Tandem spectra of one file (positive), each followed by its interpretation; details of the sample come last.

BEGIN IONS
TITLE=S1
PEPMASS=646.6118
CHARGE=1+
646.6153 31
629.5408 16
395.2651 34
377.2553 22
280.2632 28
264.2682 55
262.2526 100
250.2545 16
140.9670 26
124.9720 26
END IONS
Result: ceramide; Cer 42:3;O2; C42H79NO3; [M+H]+. Only the total of carbons and double bonds is known. RT = 23.5 min.
Fragment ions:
- 262.2526 C18H32N+
- 264.2682 C18H34N+
- 280.2632 C18H34NO+
- 646.6153 C42H80NO3+ precursor

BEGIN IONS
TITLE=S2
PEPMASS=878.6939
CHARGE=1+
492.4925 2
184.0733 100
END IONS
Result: [M+H]+ of PC O-44:5, C52H96NO7P (rule-based lipid annotation). RT = 23.6 min.
Fragment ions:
- 184.0733 C5H15NO4P+

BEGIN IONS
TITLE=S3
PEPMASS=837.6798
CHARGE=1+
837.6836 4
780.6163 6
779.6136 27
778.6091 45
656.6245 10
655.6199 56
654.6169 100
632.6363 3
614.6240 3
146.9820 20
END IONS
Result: Likely formula C47H95N2O6P ([M+Na]+, ion C47H95N2NaO6P+). Class: Sphingolipids. RT = 24.0 min.
Fragment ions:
- 146.9820 C2H5NaO4P+
- 778.6091 C44H86NNaO6P+ (C3H9N lost)
- 837.6836 C47H95N2NaO6P+ precursor

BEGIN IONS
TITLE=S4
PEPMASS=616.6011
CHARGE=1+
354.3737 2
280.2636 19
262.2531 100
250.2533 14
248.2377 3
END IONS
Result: The ion is C41H78NO2+. Class: Fatty Acyls. RT = 24.1 min.
Fragment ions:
- 250.2533 C17H32N+
- 262.2531 C18H32N+
- 280.2636 C18H34NO+

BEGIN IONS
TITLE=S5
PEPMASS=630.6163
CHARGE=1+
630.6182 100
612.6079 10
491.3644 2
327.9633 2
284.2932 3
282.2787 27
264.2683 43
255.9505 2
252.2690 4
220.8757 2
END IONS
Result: Level 3: Cer 18:1;O2/24:1 | C42H81NO3 | [M+H-H2O]+. Double-bond positions are not determined. RT = 24.2 min.
Fragment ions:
- 252.2690 C17H34N+
- 264.2683 C18H34N+
- 282.2787 C18H36NO+
- 612.6079 C42H78NO+ (H2O lost)
- 630.6182 C42H80NO2+ precursor

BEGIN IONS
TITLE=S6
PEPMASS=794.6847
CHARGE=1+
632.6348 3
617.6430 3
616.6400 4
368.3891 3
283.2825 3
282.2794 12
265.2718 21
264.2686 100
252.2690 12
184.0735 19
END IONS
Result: Likely formula C48H93NO8 ([M+H-H2O]+, ion C48H92NO7+). Class: Sphingolipids. RT = 24.2 min.
Fragment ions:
- 184.0735 C9H12O4+•
- 252.2690 C17H34N+
- 264.2686 C18H34N+
- 282.2794 C18H36NO+

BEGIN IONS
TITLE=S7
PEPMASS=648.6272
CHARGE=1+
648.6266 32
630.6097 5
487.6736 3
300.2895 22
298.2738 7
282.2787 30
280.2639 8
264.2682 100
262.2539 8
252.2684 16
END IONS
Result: Fragments are those of a ceramide. Mass fits Cer 18:1;O2/24:1, C42H81NO3, as [M+H]+. RT = 24.3 min.
Fragment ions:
- 252.2684 C17H34N+
- 264.2682 C18H34N+
- 280.2639 C18H34NO+
- 282.2787 C18H36NO+
- 298.2738 C18H36NO2+
- 300.2895 C18H38NO2+
- 648.6266 C42H82NO3+ precursor

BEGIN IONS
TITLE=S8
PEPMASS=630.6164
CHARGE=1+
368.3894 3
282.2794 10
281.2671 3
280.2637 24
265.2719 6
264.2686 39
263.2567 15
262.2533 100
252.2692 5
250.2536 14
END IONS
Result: Lipid: Cer 42:2;O2 (C42H81NO3, [M+H-H2O]+). RT = 24.4 min.
Fragment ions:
- 250.2536 C17H32N+
- 252.2692 C17H34N+
- 262.2533 C18H32N+
- 264.2686 C18H34N+
- 280.2637 C18H34NO+
- 282.2794 C18H36NO+

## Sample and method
Species: Homo sapiens
Sample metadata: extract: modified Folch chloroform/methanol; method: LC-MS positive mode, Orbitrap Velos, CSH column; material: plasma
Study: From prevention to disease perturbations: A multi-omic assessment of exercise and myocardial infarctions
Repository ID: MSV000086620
